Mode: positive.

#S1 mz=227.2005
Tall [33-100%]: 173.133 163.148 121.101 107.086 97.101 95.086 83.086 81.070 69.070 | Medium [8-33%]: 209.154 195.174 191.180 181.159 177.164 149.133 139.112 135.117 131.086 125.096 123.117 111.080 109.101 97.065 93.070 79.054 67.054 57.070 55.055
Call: Ion formula C14H27O2+; adduct and structure open. Class: Fatty Acyls. Retention 22.6 min.
Peak assignments: 55.055 = C4H7+; 57.070 = C4H9+; 67.054 = C5H7+; 69.070 = C5H9+; 79.054 = C6H7+; 81.070 = C6H9+; 83.086 = C6H11+; 93.070 = C7H9+; 95.086 = C7H11+; 97.065 = C6H9O+; 97.101 = C7H13+; 107.086 = C8H11+; 109.101 = C8H13+; 111.080 = C7H11O+; 121.101 = C9H13+; 123.117 = C9H15+; 125.096 = C8H13O+; 139.112 = C9H15O+ loss of C5H12O; 149.133 = C11H17+ loss of C3H10O2; 163.148 = C12H19+ loss of C2H8O2; 177.164 = C13H21+ loss of CH6O2; 181.159 = C12H21O+ loss of C2H6O; 191.180 = C14H23+ loss of 2 H2O; 195.174 = C13H23O+ loss of CH4O

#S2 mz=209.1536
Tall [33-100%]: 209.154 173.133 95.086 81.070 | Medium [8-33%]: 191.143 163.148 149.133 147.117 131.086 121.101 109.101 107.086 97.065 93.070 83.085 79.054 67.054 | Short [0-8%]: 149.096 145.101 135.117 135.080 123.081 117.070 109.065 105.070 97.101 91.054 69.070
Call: Ion formula C13H21O2+; adduct and structure open. May be an in-source fragment of S1. Retention 22.6 min.
Peak assignments: 67.054 = C5H7+; 69.070 = C5H9+; 79.054 = C6H7+; 81.070 = C6H9+; 83.085 = C6H11+; 91.054 = C7H7+; 93.070 = C7H9+; 95.086 = C7H11+; 97.065 = C6H9O+; 97.101 = C7H13+; 105.070 = C8H9+; 107.086 = C8H11+; 109.065 = C7H9O+; 109.101 = C8H13+; 121.101 = C9H13+ loss of C4H8O2; 123.081 = C8H11O+ loss of C5H10O; 131.086 = C10H11+ loss of C3H10O2; 135.080 = C9H11O+ loss of C4H10O; 135.117 = C10H15+ loss of C3H6O2; 145.101 = C11H13+ loss of C2H8O2; 147.117 = C11H15+ loss of C2H6O2; 149.096 = C10H13O+ loss of C3H8O; 149.133 = C11H17+ loss of C2H4O2; 163.148 = C12H19+ loss of CH2O2; 173.133 = C13H17+ loss of 2 H2O; 191.143 = C13H19O+ loss of H2O; 209.154 = precursor

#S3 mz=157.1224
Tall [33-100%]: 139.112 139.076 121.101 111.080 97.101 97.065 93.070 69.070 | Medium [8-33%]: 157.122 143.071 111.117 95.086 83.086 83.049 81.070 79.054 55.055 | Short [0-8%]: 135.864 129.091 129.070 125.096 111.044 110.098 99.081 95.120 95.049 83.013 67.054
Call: Ion C9H17O2+, likely [M+H]+ of C9H16O2; structure open. Class: Lactones. Retention 22.7 min.
Candidates for C9H16O2 [M+H]+, with the chance of each: 0.03 Hept-trans-2-en-1-yl acetate, CCCCC=CCOC(C)=O; 0.03 hex-2-en-1-yl propanoate, CCCC=CCOC(=O)CC; 0.03 Delta-nonalactone, CCCCC1CCCC(=O)O1; 0.03 Allyl hexanoate, C=CCOC(=O)CCCCC; 0.88 other
Peak assignments: 55.055 = C4H7+; 67.054 = C5H7+ loss of C4H10O2; 69.070 = C5H9+ loss of C4H8O2; 79.054 = C6H7+ loss of C3H10O2; 81.070 = C6H9+ loss of C3H8O2; 83.049 = C5H7O+ loss of C4H10O; 83.086 = C6H11+ loss of C3H6O2; 93.070 = C7H9+ loss of C2H8O2; 95.049 = C6H7O+ loss of C3H10O; 95.086 = C7H11+ loss of C2H6O2; 97.065 = C6H9O+ loss of C3H8O; 97.101 = C7H13+ loss of C2H4O2; 99.081 = C6H11O+ loss of C3H6O; 111.080 = C7H11O+ loss of C2H6O; 111.117 = C8H15+ loss of CH2O2; 121.101 = C9H13+ loss of 2 H2O; 125.096 = C8H13O+ loss of CH4O; 129.091 = C7H13O2+ loss of C2H4; 139.112 = C9H15O+ loss of H2O; 157.122 = precursor

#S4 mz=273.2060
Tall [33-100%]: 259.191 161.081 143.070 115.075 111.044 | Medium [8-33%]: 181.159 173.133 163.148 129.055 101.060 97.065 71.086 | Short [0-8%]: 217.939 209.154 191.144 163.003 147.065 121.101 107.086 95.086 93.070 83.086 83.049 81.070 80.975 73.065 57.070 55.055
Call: Ion C15H29O4+, likely [M+H]+ of C15H28O4; structure open. Retention 22.8 min.
Peak assignments: 55.055 = C4H7+; 57.070 = C4H9+; 71.086 = C5H11+; 83.049 = C5H7O+; 97.065 = C6H9O+; 101.060 = C5H9O2+; 107.086 = C8H11+; 111.044 = C6H7O2+; 115.075 = C6H11O2+; 121.101 = C9H13+; 129.055 = C6H9O3+; 143.070 = C7H11O3+; 147.065 = C6H11O4+; 161.081 = C7H13O4+; 163.148 = C12H19+; 173.133 = C13H17+; 181.159 = C12H21O+ loss of C3H8O3; 209.154 = C13H21O2+ loss of C2H8O2; 259.191 = C14H27O4+ loss of CH2

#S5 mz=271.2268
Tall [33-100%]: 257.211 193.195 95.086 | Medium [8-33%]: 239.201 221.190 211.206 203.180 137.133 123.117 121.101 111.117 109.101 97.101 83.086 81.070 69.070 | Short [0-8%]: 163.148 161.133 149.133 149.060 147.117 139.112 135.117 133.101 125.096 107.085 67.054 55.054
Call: Ion formula C16H31O3+; adduct and structure open. Class: Fatty Acyls. Retention 22.8 min.
Peak assignments: 55.054 = C4H7+; 67.054 = C5H7+; 69.070 = C5H9+; 81.070 = C6H9+; 83.086 = C6H11+; 95.086 = C7H11+; 97.101 = C7H13+; 107.085 = C8H11+; 109.101 = C8H13+; 111.117 = C8H15+; 121.101 = C9H13+; 123.117 = C9H15+; 125.096 = C8H13O+; 133.101 = C10H13+; 135.117 = C10H15+; 137.133 = C10H17+; 139.112 = C9H15O+; 147.117 = C11H15+; 149.133 = C11H17+; 193.195 = C14H25+ loss of C2H6O3; 203.180 = C15H23+ loss of CH8O3; 211.206 = C14H27O+ loss of C2H4O2; 221.190 = C15H25O+ loss of CH6O2; 239.201 = C15H27O2+ loss of CH4O; 257.211 = C15H29O3+ loss of CH2

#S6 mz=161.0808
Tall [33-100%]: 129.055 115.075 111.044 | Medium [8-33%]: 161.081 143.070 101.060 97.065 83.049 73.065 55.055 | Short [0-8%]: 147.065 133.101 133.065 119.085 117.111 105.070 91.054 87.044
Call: Ion formula C7H13O4+; adduct and structure open. Retention 22.8 min.
Peak assignments: 55.055 = C4H7+; 73.065 = C4H9O+ loss of C3H4O3; 83.049 = C5H7O+ loss of C2H6O3; 87.044 = C4H7O2+ loss of C3H6O2; 97.065 = C6H9O+ loss of CH2O2 + H2O; 101.060 = C5H9O2+ loss of C2H4O2; 111.044 = C6H7O2+ loss of CH6O2; 115.075 = C6H11O2+ loss of CH2O2; 129.055 = C6H9O3+ loss of CH4O; 143.070 = C7H11O3+ loss of H2O; 161.081 = precursor

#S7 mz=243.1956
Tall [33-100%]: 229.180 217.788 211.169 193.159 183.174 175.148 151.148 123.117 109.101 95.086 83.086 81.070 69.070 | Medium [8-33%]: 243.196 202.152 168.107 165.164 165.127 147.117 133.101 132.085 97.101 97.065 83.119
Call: Ion C14H27O3+, likely [M+H]+ of C14H26O3; structure open. Retention 22.8 min.
Candidates for C14H26O3 [M+H]+, with the chance of each: 0.13 methyl 11-oxotridecanoate, CCC(=O)CCCCCCCCCC(=O)OC; 0.87 other
Peak assignments: 69.070 = C5H9+; 81.070 = C6H9+; 83.086 = C6H11+; 95.086 = C7H11+; 97.065 = C6H9O+; 97.101 = C7H13+; 109.101 = C8H13+; 123.117 = C9H15+; 133.101 = C10H13+; 147.117 = C11H15+ loss of C3H12O3; 151.148 = C11H19+ loss of C3H8O3; 165.127 = C11H17O+ loss of C3H10O2; 165.164 = C12H21+ loss of C2H6O3; 175.148 = C13H19+ loss of CH8O3; 183.174 = C12H23O+ loss of C2H4O2; 193.159 = C13H21O+ loss of CH6O2; 211.169 = C13H23O2+ loss of CH4O; 229.180 = C13H25O3+ loss of CH2; 243.196 = precursor

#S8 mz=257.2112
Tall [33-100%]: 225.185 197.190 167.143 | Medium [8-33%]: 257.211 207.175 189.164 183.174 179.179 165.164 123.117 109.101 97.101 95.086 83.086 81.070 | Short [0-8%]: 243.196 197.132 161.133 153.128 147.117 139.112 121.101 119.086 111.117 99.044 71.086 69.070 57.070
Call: Ion formula C15H29O3+; adduct and structure open. Retention 22.8 min.
Peak assignments: 69.070 = C5H9+; 71.086 = C5H11+; 81.070 = C6H9+; 83.086 = C6H11+; 95.086 = C7H11+; 97.101 = C7H13+; 99.044 = C5H7O2+; 109.101 = C8H13+; 111.117 = C8H15+; 121.101 = C9H13+; 123.117 = C9H15+; 139.112 = C9H15O+; 153.128 = C10H17O+; 161.133 = C12H17+ loss of C3H12O3; 165.164 = C12H21+ loss of C3H8O3; 167.143 = C11H19O+ loss of C4H10O2; 179.179 = C13H23+ loss of C2H6O3; 183.174 = C12H23O+ loss of C3H6O2; 189.164 = C14H21+ loss of CH8O3; 197.190 = C13H25O+ loss of C2H4O2; 207.175 = C14H23O+ loss of CH6O2; 225.185 = C14H25O2+ loss of CH4O; 243.196 = C14H27O3+ loss of CH2; 257.211 = precursor

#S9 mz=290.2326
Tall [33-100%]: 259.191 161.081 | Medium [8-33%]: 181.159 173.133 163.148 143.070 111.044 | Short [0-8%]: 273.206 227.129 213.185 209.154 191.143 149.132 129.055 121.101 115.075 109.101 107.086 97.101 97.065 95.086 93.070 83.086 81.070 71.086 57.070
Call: Ion C15H32NO4+, likely [M+NH4]+ of C15H28O4; structure open. Class: Fatty Acyls. Retention 22.9 min.
Candidates for C15H28O4 [M+NH4]+, with the chance of each: 0.18 Dimethyl brassylate, COC(=O)CCCCCCCCCCCC(=O)OC; 0.82 other
Peak assignments: 81.070 = C6H9+; 95.086 = C7H11+; 107.086 = C8H11+; 111.044 = C6H7O2+; 115.075 = C6H11O2+; 129.055 = C6H9O3+; 143.070 = C7H11O3+; 161.081 = C7H13O4+; 163.148 = C12H19+; 173.133 = C13H17+; 181.159 = C12H21O+; 209.154 = C13H21O2+ loss of C2H11NO2; 213.185 = C13H25O2+ loss of C2H7NO2; 259.191 = C14H27O4+ loss of CH5N; 273.206 = C15H29O4+ loss of NH3

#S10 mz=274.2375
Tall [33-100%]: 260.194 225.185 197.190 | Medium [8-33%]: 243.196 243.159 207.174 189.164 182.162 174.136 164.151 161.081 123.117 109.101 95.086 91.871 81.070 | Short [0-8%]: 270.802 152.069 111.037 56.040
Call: Ion C15H32NO3+, likely [M+NH4]+ of C15H28O3; structure open. Class: Fatty Acyls. Retention 23.0 min.
Peak assignments: 81.070 = C6H9+; 95.086 = C7H11+; 109.101 = C8H13+; 123.117 = C9H15+; 189.164 = C14H21+ loss of CH11NO3; 197.190 = C13H25O+ loss of C2H7NO2; 207.174 = C14H23O+ loss of CH9NO2; 225.185 = C14H25O2+ loss of CH7NO; 243.196 = C14H27O3+ loss of CH5N

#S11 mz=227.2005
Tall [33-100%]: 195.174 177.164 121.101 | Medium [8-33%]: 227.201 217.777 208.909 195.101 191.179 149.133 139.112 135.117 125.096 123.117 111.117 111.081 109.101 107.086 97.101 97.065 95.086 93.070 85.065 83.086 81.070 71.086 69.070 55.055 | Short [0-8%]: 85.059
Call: Ion formula C14H27O2+; adduct and structure open. Retention 23.0 min.
Peak assignments: 55.055 = C4H7+; 69.070 = C5H9+; 71.086 = C5H11+; 81.070 = C6H9+; 83.086 = C6H11+; 85.065 = C5H9O+; 93.070 = C7H9+; 95.086 = C7H11+; 97.065 = C6H9O+; 97.101 = C7H13+; 107.086 = C8H11+; 109.101 = C8H13+; 111.081 = C7H11O+; 111.117 = C8H15+; 121.101 = C9H13+; 123.117 = C9H15+; 125.096 = C8H13O+; 139.112 = C9H15O+ loss of C5H12O; 149.133 = C11H17+ loss of C3H10O2; 177.164 = C13H21+ loss of CH6O2; 191.179 = C14H23+ loss of 2 H2O; 195.174 = C13H23O+ loss of CH4O; 227.201 = precursor

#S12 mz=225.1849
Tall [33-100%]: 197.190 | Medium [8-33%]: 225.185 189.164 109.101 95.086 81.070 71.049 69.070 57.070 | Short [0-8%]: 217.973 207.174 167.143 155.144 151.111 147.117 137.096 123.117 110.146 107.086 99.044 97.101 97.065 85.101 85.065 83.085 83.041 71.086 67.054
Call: Ion formula C14H25O2+; adduct and structure open. Retention 23.0 min.
Peak assignments: 57.070 = C4H9+; 69.070 = C5H9+; 71.049 = C4H7O+; 71.086 = C5H11+; 81.070 = C6H9+; 83.085 = C6H11+; 85.101 = C6H13+; 95.086 = C7H11+; 97.101 = C7H13+; 109.101 = C8H13+; 123.117 = C9H15+; 147.117 = C11H15+ loss of C3H10O2; 167.143 = C11H19O+ loss of C3H6O; 189.164 = C14H21+ loss of 2 H2O; 197.190 = C13H25O+ loss of CO; 225.185 = precursor

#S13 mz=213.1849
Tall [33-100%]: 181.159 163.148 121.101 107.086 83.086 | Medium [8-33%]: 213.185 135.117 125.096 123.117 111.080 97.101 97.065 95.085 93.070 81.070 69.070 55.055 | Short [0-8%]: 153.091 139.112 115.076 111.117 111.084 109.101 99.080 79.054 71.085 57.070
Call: Ion formula C13H25O2+; adduct and structure open. Retention 23.1 min.
Candidates for C13H26O3 [M+H-H2O]+, with the chance of each: 0.07 methyl 5-hydroxydodecanoate, CCCCCCCC(O)CCCC(=O)OC; 0.05 methyl 10-hydroxydodecanoate, CCC(O)CCCCCCCCC(=O)OC; 0.03 methyl 4-hydroxydodecanoate, CCCCCCCCC(O)CCC(=O)OC; 0.85 other
Peak assignments: 55.055 = C4H7+; 57.070 = C4H9+; 69.070 = C5H9+; 71.085 = C5H11+; 79.054 = C6H7+; 81.070 = C6H9+; 83.086 = C6H11+; 93.070 = C7H9+; 95.085 = C7H11+; 97.065 = C6H9O+; 97.101 = C7H13+; 99.080 = C6H11O+; 107.086 = C8H11+; 109.101 = C8H13+; 111.080 = C7H11O+; 111.117 = C8H15+; 115.076 = C6H11O2+ loss of C7H14; 123.117 = C9H15+ loss of C4H10O2; 125.096 = C8H13O+ loss of C5H12O; 135.117 = C10H15+ loss of C3H10O2; 139.112 = C9H15O+ loss of C4H10O; 163.148 = C12H19+ loss of CH6O2; 181.159 = C12H21O+ loss of CH4O; 213.185 = precursor

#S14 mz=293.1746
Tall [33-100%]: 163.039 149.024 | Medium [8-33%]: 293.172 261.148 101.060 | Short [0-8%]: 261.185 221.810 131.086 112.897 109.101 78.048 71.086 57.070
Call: Ion C17H25O4+, likely [M+H]+ of C17H24O4; structure open. Retention 23.1 min.
Candidates for C17H24O4 [M+H]+, with the chance of each: 0.30 CCCCCCCCOC(=O)c1ccccc1C(=O)OC; 0.70 other
Peak assignments: 57.070 = C4H9+; 101.060 = C5H9O2+; 109.101 = C8H13+; 131.086 = C10H11+; 149.024 = C8H5O3+; 163.039 = C9H7O3+; 261.148 = C16H21O3+ loss of CH4O; 293.172 = precursor

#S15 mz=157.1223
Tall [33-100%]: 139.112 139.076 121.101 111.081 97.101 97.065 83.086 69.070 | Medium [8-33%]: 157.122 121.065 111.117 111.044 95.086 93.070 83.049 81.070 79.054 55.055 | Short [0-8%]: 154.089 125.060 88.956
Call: Ion C9H17O2+, likely [M+H]+ of C9H16O2; structure open. Class: Lactones. Retention 23.1 min.
Candidates for C9H16O2 [M+H]+, with the chance of each: 0.03 Hept-trans-2-en-1-yl acetate, CCCCC=CCOC(C)=O; 0.03 hex-2-en-1-yl propanoate, CCCC=CCOC(=O)CC; 0.03 Delta-nonalactone, CCCCC1CCCC(=O)O1; 0.03 Allyl hexanoate, C=CCOC(=O)CCCCC; 0.88 other
Peak assignments: 55.055 = C4H7+; 69.070 = C5H9+ loss of C4H8O2; 79.054 = C6H7+ loss of C3H10O2; 81.070 = C6H9+ loss of C3H8O2; 83.049 = C5H7O+ loss of C4H10O; 83.086 = C6H11+ loss of C3H6O2; 93.070 = C7H9+ loss of C2H8O2; 95.086 = C7H11+ loss of C2H6O2; 97.065 = C6H9O+ loss of C3H8O; 97.101 = C7H13+ loss of C2H4O2; 111.081 = C7H11O+ loss of C2H6O; 111.117 = C8H15+ loss of CH2O2; 121.101 = C9H13+ loss of 2 H2O; 139.112 = C9H15O+ loss of H2O; 157.122 = precursor

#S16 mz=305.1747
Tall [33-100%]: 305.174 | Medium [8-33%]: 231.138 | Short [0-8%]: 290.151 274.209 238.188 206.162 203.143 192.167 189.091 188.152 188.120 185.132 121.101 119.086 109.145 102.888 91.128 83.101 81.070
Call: Ion formula C18H25O4+; adduct and structure open. Retention 23.2 min.
Peak assignments: 81.070 = C6H9+; 119.086 = C9H11+; 121.101 = C9H13+; 185.132 = C14H17+; 188.120 = C13H16O+•; 189.091 = C12H13O2+; 203.143 = C14H19O+; 231.138 = C15H19O2+ loss of C3H6O2; 290.151 = C17H22O4+•; 305.174 = precursor

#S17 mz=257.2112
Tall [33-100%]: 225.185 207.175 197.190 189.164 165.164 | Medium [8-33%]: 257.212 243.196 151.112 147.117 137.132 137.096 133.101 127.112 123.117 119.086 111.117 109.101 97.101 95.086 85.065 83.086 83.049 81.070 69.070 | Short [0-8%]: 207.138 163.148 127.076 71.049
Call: Ion formula C15H29O3+; adduct and structure open. Retention 23.2 min.
Peak assignments: 69.070 = C5H9+; 71.049 = C4H7O+; 81.070 = C6H9+; 83.049 = C5H7O+; 83.086 = C6H11+; 85.065 = C5H9O+; 95.086 = C7H11+; 97.101 = C7H13+; 109.101 = C8H13+; 111.117 = C8H15+; 119.086 = C9H11+; 123.117 = C9H15+; 127.076 = C7H11O2+; 127.112 = C8H15O+; 133.101 = C10H13+; 137.096 = C9H13O+; 137.132 = C10H17+; 163.148 = C12H19+ loss of C3H10O3; 165.164 = C12H21+ loss of C3H8O3; 189.164 = C14H21+ loss of CH8O3; 197.190 = C13H25O+ loss of C2H4O2; 207.175 = C14H23O+ loss of CH6O2; 225.185 = C14H25O2+ loss of CH4O; 243.196 = C14H27O3+ loss of CH2; 257.212 = precursor

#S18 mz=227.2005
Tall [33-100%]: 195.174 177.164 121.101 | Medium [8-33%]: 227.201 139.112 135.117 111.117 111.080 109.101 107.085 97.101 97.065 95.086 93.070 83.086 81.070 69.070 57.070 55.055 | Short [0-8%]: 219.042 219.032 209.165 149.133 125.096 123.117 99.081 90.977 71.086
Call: Ion formula C14H27O2+; adduct and structure open. Class: Fatty Acyls. Retention 23.5 min.
Peak assignments: 55.055 = C4H7+; 57.070 = C4H9+; 69.070 = C5H9+; 71.086 = C5H11+; 81.070 = C6H9+; 83.086 = C6H11+; 93.070 = C7H9+; 95.086 = C7H11+; 97.065 = C6H9O+; 97.101 = C7H13+; 99.081 = C6H11O+; 107.085 = C8H11+; 109.101 = C8H13+; 111.080 = C7H11O+; 111.117 = C8H15+; 121.101 = C9H13+; 123.117 = C9H15+; 125.096 = C8H13O+; 139.112 = C9H15O+ loss of C5H12O; 149.133 = C11H17+ loss of C3H10O2; 177.164 = C13H21+ loss of CH6O2; 195.174 = C13H23O+ loss of CH4O; 227.201 = precursor

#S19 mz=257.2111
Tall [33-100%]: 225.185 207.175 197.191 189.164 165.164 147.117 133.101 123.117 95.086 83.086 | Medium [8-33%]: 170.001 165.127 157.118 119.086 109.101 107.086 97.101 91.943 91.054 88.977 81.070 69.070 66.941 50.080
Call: Ion C15H29O3+, likely [M+H]+ of C15H28O3; structure open. Retention 23.6 min.
Peak assignments: 69.070 = C5H9+; 81.070 = C6H9+; 83.086 = C6H11+; 91.054 = C7H7+; 95.086 = C7H11+; 97.101 = C7H13+; 107.086 = C8H11+; 109.101 = C8H13+; 119.086 = C9H11+; 123.117 = C9H15+; 133.101 = C10H13+; 165.164 = C12H21+ loss of C3H8O3; 189.164 = C14H21+ loss of CH8O3; 197.191 = C13H25O+ loss of C2H4O2; 207.175 = C14H23O+ loss of CH6O2; 225.185 = C14H25O2+ loss of CH4O

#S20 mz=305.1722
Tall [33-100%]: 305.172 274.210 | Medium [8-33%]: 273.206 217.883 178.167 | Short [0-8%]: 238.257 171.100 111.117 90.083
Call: No confident match or formula. Retention 23.6 min.

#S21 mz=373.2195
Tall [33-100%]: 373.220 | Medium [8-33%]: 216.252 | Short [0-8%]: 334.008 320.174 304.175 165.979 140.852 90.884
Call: No annotation. Retention 23.6 min.

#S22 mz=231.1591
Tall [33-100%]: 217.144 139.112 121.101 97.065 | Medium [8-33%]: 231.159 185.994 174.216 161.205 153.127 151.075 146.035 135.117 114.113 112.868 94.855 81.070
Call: Ion C12H23O4+, likely [M+H]+ of C12H22O4; structure open. Retention 24.0 min.
Candidates for C12H22O4 [M+H]+, with the chance of each: 0.13 Dodecanedioic acid, O=C(O)CCCCCCCCCCC(=O)O; 0.06 11-methoxy-11-oxoundecanoic acid, COC(=O)CCCCCCCCCC(=O)O; 0.81 other
Peak assignments: 81.070 = C6H9+; 97.065 = C6H9O+; 121.101 = C9H13+; 135.117 = C10H15+ loss of C2H8O4; 139.112 = C9H15O+ loss of C3H8O3; 151.075 = C9H11O2+ loss of C3H12O2; 153.127 = C10H17O+ loss of C2H6O3; 217.144 = C11H21O4+ loss of CH2; 231.159 = precursor

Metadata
Listed for the study as a whole: Synechococcus, environmental samples
Mass spectrometer: Q Exactive HF
Preparation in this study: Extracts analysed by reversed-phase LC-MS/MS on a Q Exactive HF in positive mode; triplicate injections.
Method: positive mode LC-MS/MS, Q Exactive HF
Material: marine dissolved organic matter
Study: DOM Interlab-LCMS 2021 - Lab24
